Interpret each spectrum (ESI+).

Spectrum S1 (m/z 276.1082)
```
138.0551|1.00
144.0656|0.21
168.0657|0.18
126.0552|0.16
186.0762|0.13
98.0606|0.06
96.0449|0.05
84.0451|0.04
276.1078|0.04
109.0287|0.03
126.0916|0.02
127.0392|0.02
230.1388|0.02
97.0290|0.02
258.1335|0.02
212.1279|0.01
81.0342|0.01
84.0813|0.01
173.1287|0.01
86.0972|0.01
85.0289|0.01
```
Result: Ion formula C11H18NO7+; adduct and structure open. Likely class: Organooxygen compounds. Observed at 46 s.
Peak formulas, by exact mass: 84.0451 = C4H6NO+ | 96.0449 = C5H6NO+ | 98.0606 = C5H8NO+ | 126.0552 = C6H8NO2+ | 138.0551 = C7H8NO2+ | 144.0656 = C6H10NO3+ | 168.0657 = C8H10NO3+ | 186.0762 = C8H12NO4+ (loss of C3H6O3) | 276.1078 = C11H18NO7+ (precursor)

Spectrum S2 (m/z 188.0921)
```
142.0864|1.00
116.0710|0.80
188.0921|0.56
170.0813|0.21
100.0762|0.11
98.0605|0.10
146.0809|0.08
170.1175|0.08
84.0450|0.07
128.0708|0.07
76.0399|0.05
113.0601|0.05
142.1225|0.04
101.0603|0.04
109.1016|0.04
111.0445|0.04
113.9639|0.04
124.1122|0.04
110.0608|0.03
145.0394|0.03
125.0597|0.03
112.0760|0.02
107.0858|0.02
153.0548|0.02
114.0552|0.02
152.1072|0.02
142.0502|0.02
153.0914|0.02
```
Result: Ion C8H14NO4+, likely [M+H]+ of C8H13NO4; structure open. Observed at 54 s.
Peak formulas, by exact mass: 76.0399 = C2H6NO2+ | 84.0450 = C4H6NO+ | 98.0605 = C5H8NO+ (loss of C3H6O3) | 100.0762 = C5H10NO+ (loss of C3H4O3) | 101.0603 = C5H9O2+ (loss of C3H5NO2) | 113.0601 = C6H9O2+ (loss of C2H5NO2) | 116.0710 = C5H10NO2+ (loss of C3H4O2) | 128.0708 = C6H10NO2+ (loss of C2H4O2) | 142.0864 = C7H12NO2+ (loss of CH2O2) | 146.0809 = C6H12NO3+ (loss of C2H2O) | 170.0813 = C8H12NO3+ (loss of H2O) | 188.0921 = C8H14NO4+ (precursor)

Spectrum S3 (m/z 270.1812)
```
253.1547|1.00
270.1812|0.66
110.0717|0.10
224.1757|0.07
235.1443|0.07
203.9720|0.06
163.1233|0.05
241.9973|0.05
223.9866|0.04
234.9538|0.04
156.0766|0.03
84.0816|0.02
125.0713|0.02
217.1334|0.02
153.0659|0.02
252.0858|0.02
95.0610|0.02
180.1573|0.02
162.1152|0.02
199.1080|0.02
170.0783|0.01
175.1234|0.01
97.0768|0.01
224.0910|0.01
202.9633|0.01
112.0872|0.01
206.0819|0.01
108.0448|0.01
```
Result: Tentative composition C13H24N3O3+. Observed at 55 s.
Peak formulas, by exact mass: 110.0717 = C5H8N3+ | 163.1233 = C10H15N2+ | 224.1757 = C12H22N3O+ (loss of CH2O2) | 235.1443 = C13H19N2O2+ (loss of H2O + NH3) | 253.1547 = C13H21N2O3+ (loss of NH3) | 270.1812 = C13H24N3O3+ (precursor)
Possible structures for C13H23N3O3 [M+H]+ (probability): O=C(O)C(Cc1cnc[nH]1)NCCCCCCCO (in silico): 0.07 | CC(CCCCCO)NC(Cc1cnc[nH]1)C(=O)O (in silico): 0.03 | other: 0.90

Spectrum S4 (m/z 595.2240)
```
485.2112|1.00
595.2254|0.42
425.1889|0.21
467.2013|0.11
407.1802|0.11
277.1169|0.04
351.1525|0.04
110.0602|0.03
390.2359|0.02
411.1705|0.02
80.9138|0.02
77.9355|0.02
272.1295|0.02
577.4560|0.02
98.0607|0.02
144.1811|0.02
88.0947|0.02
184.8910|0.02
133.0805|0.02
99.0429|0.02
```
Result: No annotation. Observed at 57 s.

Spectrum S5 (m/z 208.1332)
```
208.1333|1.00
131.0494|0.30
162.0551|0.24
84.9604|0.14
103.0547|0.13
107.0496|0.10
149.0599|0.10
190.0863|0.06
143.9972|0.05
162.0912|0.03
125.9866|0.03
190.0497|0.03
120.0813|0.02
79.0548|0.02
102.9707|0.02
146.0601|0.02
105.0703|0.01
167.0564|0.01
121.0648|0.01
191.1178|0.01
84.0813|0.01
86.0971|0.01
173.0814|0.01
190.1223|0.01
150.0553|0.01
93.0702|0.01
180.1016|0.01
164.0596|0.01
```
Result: Ion formula C12H18NO2+; adduct and structure open. Observed at 59 s.
Peak formulas, by exact mass: 79.0548 = C6H7+ | 103.0547 = C8H7+ | 105.0703 = C8H9+ | 107.0496 = C7H7O+ | 120.0813 = C8H10N+ (loss of C4H8O2) | 131.0494 = C9H7O+ (loss of C3H11NO) | 146.0601 = C9H8NO+ (loss of C3H10O) | 149.0599 = C9H9O2+ (loss of C3H9N) | 162.0912 = C10H12NO+ (loss of C2H6O) | 208.1333 = C12H18NO2+ (precursor)

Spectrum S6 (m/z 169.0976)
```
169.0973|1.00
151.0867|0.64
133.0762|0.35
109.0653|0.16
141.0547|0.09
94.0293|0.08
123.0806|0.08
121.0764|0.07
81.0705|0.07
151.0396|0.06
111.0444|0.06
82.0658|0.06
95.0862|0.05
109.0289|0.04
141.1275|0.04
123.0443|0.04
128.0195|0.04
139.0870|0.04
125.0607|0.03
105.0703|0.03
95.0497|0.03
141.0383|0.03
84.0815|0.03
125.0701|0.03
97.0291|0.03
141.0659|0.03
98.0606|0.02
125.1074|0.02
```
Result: Ion C8H13N2O2+, likely [M+H]+ of C8H12N2O2; structure open. Observed at 60 s.
Peak formulas, by exact mass: 81.0705 = C6H9+ (loss of C2H4N2O2) | 82.0658 = C5H8N+ (loss of C3H5NO2) | 84.0815 = C5H10N+ (loss of C3H3NO2) | 94.0293 = C5H4NO+ (loss of C3H9NO) | 95.0497 = C6H7O+ (loss of C2H6N2O) | 95.0862 = C7H11+ (loss of CH2N2O2) | 97.0291 = C5H5O2+ (loss of C3H8N2) | 109.0289 = C6H5O2+ (loss of C2H8N2) | 109.0653 = C7H9O+ (loss of CH4N2O) | 111.0444 = C6H7O2+ (loss of C2H6N2) | 121.0764 = C7H9N2+ (loss of CH4O2) | 123.0443 = C7H7O2+ (loss of CH6N2) | 125.0607 = C7H9O2+ (loss of CH4N2) | 133.0762 = C8H9N2+ (loss of 2 H2O) | 139.0870 = C7H11N2O+ (loss of CH2O) | 141.0659 = C6H9N2O2+ (loss of C2H4) | 151.0867 = C8H11N2O+ (loss of H2O) | 169.0973 = C8H13N2O2+ (precursor)

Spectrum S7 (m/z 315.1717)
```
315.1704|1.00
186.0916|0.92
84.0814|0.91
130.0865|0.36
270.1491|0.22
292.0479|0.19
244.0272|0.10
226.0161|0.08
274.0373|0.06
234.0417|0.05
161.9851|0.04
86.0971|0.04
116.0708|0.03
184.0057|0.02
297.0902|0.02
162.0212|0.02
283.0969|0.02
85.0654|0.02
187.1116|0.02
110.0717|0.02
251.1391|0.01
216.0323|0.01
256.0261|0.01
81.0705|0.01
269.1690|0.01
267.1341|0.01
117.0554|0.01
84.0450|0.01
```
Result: Ion formula C18H23N2O3+; adduct and structure open. Observed at 65 s.
Peak formulas, by exact mass: 84.0814 = C5H10N+ | 130.0865 = C6H12NO2+ | 186.0916 = C12H12NO+ | 270.1491 = C17H20NO2+ (loss of CH3NO) | 315.1704 = C18H23N2O3+ (precursor)

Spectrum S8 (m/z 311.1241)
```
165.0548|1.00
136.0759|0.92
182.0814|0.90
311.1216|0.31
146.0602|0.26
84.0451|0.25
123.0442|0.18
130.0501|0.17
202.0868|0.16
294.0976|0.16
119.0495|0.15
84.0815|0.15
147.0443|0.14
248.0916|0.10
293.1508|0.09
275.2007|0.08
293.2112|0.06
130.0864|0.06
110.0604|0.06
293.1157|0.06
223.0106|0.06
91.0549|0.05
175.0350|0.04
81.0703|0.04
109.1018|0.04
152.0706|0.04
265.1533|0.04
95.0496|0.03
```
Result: C14H18N2O6, [M+H]+: Glutamyltyrosine or an isomer (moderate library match). NC(CCC(O)=NC(Cc1ccc(O)cc1)C(=O)O)C(=O)O. Observed at 68 s.
Peak formulas, by exact mass: 84.0451 = C4H6NO+ | 119.0495 = C8H7O+ | 123.0442 = C7H7O2+ | 130.0501 = C5H8NO3+ | 136.0759 = C8H10NO+ | 147.0443 = C9H7O2+ | 165.0548 = C9H9O3+ | 182.0814 = C9H12NO3+ | 202.0868 = C12H12NO2+ | 248.0916 = C13H14NO4+ (loss of CH5NO2) | 294.0976 = C14H16NO6+ (loss of NH3) | 311.1216 = C14H19N2O6+ (precursor)

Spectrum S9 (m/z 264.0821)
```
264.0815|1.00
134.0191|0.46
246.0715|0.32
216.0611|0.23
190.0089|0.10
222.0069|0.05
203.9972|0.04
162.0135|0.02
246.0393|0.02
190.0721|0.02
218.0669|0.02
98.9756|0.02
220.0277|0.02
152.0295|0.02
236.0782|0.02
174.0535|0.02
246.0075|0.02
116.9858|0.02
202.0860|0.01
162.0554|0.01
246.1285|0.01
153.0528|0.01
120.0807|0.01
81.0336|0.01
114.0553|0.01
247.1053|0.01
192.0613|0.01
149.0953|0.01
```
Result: No annotation. Observed at 70 s.

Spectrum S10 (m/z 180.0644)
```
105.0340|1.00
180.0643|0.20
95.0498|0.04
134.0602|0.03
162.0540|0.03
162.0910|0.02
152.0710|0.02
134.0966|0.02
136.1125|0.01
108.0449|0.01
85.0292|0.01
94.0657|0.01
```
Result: Ion formula C9H10NO3+; adduct and structure open. Observed at 71 s.
Peak formulas, by exact mass: 105.0340 = C7H5O+ (loss of C2H5NO2) | 180.0643 = C9H10NO3+ (precursor)

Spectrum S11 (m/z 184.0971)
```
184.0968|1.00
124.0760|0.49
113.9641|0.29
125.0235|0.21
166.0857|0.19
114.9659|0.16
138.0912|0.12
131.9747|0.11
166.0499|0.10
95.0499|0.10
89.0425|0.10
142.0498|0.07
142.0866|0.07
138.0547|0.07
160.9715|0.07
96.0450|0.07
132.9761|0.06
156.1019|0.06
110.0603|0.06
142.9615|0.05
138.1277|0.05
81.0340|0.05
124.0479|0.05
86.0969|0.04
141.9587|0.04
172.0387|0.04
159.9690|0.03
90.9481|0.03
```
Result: Ion formula C9H14NO3+; adduct and structure open. Observed at 74 s.
Peak formulas, by exact mass: 81.0340 = C5H5O+ | 86.0969 = C5H12N+ (loss of C4H2O3) | 95.0499 = C6H7O+ (loss of C3H7NO2) | 96.0450 = C5H6NO+ (loss of C4H8O2) | 110.0603 = C6H8NO+ (loss of C3H6O2) | 124.0760 = C7H10NO+ (loss of C2H4O2) | 125.0235 = C6H5O3+ (loss of C3H9N) | 138.0547 = C7H8NO2+ (loss of C2H6O) | 138.0912 = C8H12NO+ (loss of CH2O2) | 142.0498 = C6H8NO3+ (loss of C3H6) | 142.0866 = C7H12NO2+ (loss of C2H2O) | 156.1019 = C8H14NO2+ (loss of CO) | 166.0857 = C9H12NO2+ (loss of H2O) | 184.0968 = C9H14NO3+ (precursor)

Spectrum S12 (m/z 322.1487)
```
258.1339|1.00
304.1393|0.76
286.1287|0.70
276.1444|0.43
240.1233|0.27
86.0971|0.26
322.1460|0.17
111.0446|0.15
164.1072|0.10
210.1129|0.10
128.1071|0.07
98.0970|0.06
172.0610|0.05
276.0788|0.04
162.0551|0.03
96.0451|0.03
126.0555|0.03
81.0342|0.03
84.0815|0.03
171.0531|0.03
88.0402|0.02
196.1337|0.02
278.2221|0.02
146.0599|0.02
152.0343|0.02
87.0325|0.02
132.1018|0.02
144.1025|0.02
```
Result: Level 3: related to the [M+H]+ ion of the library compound, CC(C)(C)C(N)C(=O)OCC(=O)C(O)C(O)C(O)CO, with +CO (+27.9949 Da). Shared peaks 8, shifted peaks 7. That gives C13H23NO8 ([M+H]+). The formula is firmer than the structure. Observed at 76 s.
Peak formulas, by exact mass: 84.0815 = C5H10N+ | 86.0971 = C5H12N+ | 98.0970 = C6H12N+ | 128.1071 = C7H14NO+ | 132.1018 = C6H14NO2+ | 144.1025 = C7H14NO2+ | 164.1072 = C10H14NO+ | 210.1129 = C11H16NO3+ | 240.1233 = C12H18NO4+ (loss of CH6O4) | 258.1339 = C12H20NO5+ (loss of CH2O2 + H2O) | 276.1444 = C12H22NO6+ (loss of CH2O2) | 286.1287 = C13H20NO6+ (loss of 2 H2O) | 304.1393 = C13H22NO7+ (loss of H2O)

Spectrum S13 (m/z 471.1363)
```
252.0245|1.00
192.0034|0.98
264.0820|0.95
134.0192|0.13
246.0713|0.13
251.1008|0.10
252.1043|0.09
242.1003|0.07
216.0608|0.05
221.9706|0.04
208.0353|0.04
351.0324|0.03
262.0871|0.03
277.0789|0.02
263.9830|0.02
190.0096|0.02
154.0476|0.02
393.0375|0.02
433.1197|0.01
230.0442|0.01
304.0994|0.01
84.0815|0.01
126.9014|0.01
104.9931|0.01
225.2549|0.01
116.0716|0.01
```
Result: Unassigned. Observed at 76 s.

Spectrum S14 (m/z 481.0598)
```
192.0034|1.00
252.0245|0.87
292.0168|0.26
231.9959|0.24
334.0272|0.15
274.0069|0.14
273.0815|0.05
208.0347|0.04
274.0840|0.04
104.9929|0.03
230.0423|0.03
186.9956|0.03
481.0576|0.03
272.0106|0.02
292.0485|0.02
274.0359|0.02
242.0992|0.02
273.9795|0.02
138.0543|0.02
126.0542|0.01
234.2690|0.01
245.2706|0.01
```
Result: Not annotated. Observed at 82 s.

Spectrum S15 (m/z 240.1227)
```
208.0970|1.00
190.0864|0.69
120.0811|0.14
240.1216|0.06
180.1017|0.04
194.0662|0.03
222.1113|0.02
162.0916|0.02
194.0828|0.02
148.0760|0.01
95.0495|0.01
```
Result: Ion C12H18NO4+, likely [M+H]+ of C12H17NO4; structure open. Observed at 89 s.
Peak formulas, by exact mass: 120.0811 = C8H10N+ | 180.1017 = C10H14NO2+ (loss of C2H4O2) | 190.0864 = C11H12NO2+ (loss of CH6O2) | 208.0970 = C11H14NO3+ (loss of CH4O) | 240.1216 = C12H18NO4+ (precursor)

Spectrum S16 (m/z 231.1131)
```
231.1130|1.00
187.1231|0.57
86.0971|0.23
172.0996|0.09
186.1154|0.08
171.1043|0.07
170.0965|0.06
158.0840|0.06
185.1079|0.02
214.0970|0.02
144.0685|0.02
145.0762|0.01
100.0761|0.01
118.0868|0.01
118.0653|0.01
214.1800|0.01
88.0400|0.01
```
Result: Ion formula C13H15N2O2+; adduct and structure open. Observed at 91 s.
Peak formulas, by exact mass: 158.0840 = C10H10N2+• | 170.0965 = C12H12N+ (loss of CH3NO2) | 171.1043 = C12H13N+• | 172.0996 = C11H12N2+• | 186.1154 = C12H14N2+• | 187.1231 = C12H15N2+ (loss of CO2) | 231.1130 = C13H15N2O2+ (precursor)

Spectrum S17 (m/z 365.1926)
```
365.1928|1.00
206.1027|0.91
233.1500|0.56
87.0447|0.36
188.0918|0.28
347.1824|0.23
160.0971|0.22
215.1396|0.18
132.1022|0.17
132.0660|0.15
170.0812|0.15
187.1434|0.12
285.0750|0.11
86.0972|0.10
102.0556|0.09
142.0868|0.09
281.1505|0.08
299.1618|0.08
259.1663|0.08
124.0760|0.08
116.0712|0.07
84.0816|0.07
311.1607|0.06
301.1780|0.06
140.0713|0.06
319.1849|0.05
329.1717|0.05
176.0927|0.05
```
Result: Ion C15H29N2O8+, likely [M+H]+ of C15H28N2O8; structure open. Likely class: Carboxylic acids and derivatives. Observed at 98 s.
Peak formulas, by exact mass: 84.0816 = C5H10N+ | 86.0972 = C5H12N+ | 87.0447 = C4H7O2+ | 102.0556 = C4H8NO2+ | 116.0712 = C5H10NO2+ | 124.0760 = C7H10NO+ | 132.0660 = C5H10NO3+ | 132.1022 = C6H14NO2+ | 140.0713 = C7H10NO2+ | 142.0868 = C7H12NO2+ | 160.0971 = C7H14NO3+ | 170.0812 = C8H12NO3+ | 176.0927 = C7H14NO4+ | 188.0918 = C8H14NO4+ | 206.1027 = C8H16NO5+ | 215.1396 = C10H19N2O3+ | 233.1500 = C10H21N2O4+ | 259.1663 = C12H23N2O4+ | 281.1505 = C14H21N2O4+ (loss of CH8O4) | 299.1618 = C14H23N2O5+ (loss of CH6O3) | 311.1607 = C15H23N2O5+ (loss of 3 H2O) | 329.1717 = C15H25N2O6+ (loss of 2 H2O) | 347.1824 = C15H27N2O7+ (loss of H2O) | 365.1928 = C15H29N2O8+ (precursor)

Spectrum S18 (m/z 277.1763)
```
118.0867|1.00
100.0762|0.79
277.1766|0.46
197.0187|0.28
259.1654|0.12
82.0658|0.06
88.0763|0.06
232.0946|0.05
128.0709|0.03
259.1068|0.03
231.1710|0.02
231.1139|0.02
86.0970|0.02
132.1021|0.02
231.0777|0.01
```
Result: Ion C12H25N2O5+, likely [M+H]+ of C12H24N2O5; structure open. Observed at 108 s.
Peak formulas, by exact mass: 82.0658 = C5H8N+ | 88.0763 = C4H10NO+ | 100.0762 = C5H10NO+ | 118.0867 = C5H12NO2+ | 259.1654 = C12H23N2O4+ (loss of H2O) | 277.1766 = C12H25N2O5+ (precursor)

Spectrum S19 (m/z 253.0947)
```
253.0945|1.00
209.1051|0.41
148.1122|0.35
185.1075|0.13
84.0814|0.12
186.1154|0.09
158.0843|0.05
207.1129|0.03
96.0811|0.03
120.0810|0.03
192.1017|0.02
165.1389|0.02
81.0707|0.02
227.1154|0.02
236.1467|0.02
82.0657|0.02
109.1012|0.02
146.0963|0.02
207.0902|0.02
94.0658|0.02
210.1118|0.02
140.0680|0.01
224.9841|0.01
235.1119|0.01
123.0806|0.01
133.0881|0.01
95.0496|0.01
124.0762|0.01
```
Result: Ion formula C13H14N2NaO2+; adduct and structure open. Another ion of the same compound would help confirm this. Observed at 111 s.
Peak formulas, by exact mass: 81.0707 = C6H9+ | 82.0657 = C5H8N+ | 84.0814 = C5H10N+ | 96.0811 = C6H10N+ | 120.0810 = C8H10N+ | 146.0963 = C10H12N+ | 148.1122 = C10H14N+ | 158.0843 = C10H10N2+• | 185.1075 = C12H13N2+ (loss of CHNaO2) | 186.1154 = C12H14N2+• | 209.1051 = C12H14N2Na+ (loss of CO2) | 253.0945 = C13H14N2NaO2+ (precursor)

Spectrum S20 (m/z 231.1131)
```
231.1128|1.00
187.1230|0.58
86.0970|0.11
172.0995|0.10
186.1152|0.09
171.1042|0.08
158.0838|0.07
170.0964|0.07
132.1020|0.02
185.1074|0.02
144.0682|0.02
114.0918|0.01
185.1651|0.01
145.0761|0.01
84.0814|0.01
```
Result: Ion formula C13H15N2O2+; adduct and structure open. Observed at 112 s.
Peak formulas, by exact mass: 158.0838 = C10H10N2+• | 170.0964 = C12H12N+ (loss of CH3NO2) | 171.1042 = C12H13N+• | 172.0995 = C11H12N2+• | 186.1152 = C12H14N2+• | 187.1230 = C12H15N2+ (loss of CO2) | 231.1128 = C13H15N2O2+ (precursor)

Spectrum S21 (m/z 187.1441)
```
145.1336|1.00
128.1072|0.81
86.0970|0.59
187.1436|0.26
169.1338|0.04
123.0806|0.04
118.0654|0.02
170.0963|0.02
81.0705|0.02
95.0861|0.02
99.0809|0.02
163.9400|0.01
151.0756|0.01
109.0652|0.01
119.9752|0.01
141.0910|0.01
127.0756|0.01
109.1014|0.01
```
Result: Ion formula C9H19N2O2+; adduct and structure open. Observed at 112 s.
Peak formulas, by exact mass: 86.0970 = C5H12N+ | 128.1072 = C7H14NO+ (loss of C2H5NO) | 145.1336 = C7H17N2O+ (loss of C2H2O) | 187.1436 = C9H19N2O2+ (precursor)

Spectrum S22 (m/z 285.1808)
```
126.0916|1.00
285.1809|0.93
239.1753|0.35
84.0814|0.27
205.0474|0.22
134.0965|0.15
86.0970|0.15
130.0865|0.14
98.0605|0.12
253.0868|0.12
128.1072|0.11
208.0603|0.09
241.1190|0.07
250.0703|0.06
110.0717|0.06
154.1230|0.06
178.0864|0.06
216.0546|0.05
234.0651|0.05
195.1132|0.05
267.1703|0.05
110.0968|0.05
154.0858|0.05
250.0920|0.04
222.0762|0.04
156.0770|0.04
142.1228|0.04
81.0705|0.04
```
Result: Tentative composition C14H25N2O4+. Another ion of the same compound would help confirm this. Observed at 112 s.
Peak formulas, by exact mass: 84.0814 = C5H10N+ | 86.0970 = C5H12N+ | 98.0605 = C5H8NO+ | 110.0968 = C7H12N+ | 126.0916 = C7H12NO+ | 128.1072 = C7H14NO+ | 130.0865 = C6H12NO2+ | 134.0965 = C9H12N+ | 142.1228 = C8H16NO+ | 154.0858 = C8H12NO2+ | 154.1230 = C9H16NO+ | 195.1132 = C10H15N2O2+ (loss of C4H10O2) | 239.1753 = C13H23N2O2+ (loss of CH2O2) | 241.1190 = C11H17N2O4+ (loss of C3H8) | 267.1703 = C14H23N2O3+ (loss of H2O) | 285.1809 = C14H25N2O4+ (precursor)

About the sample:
Species: Mus musculus
MS platform: Q Exactive
Study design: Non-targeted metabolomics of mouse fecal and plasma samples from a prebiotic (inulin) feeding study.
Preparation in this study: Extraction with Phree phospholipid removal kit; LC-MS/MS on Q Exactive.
Material: feces
Treatment: inulin prebiotic
Extract: Phree phospholipid removal kit
Dataset: Plasma and Fecal Samples
Tags: metabolomics, plasma
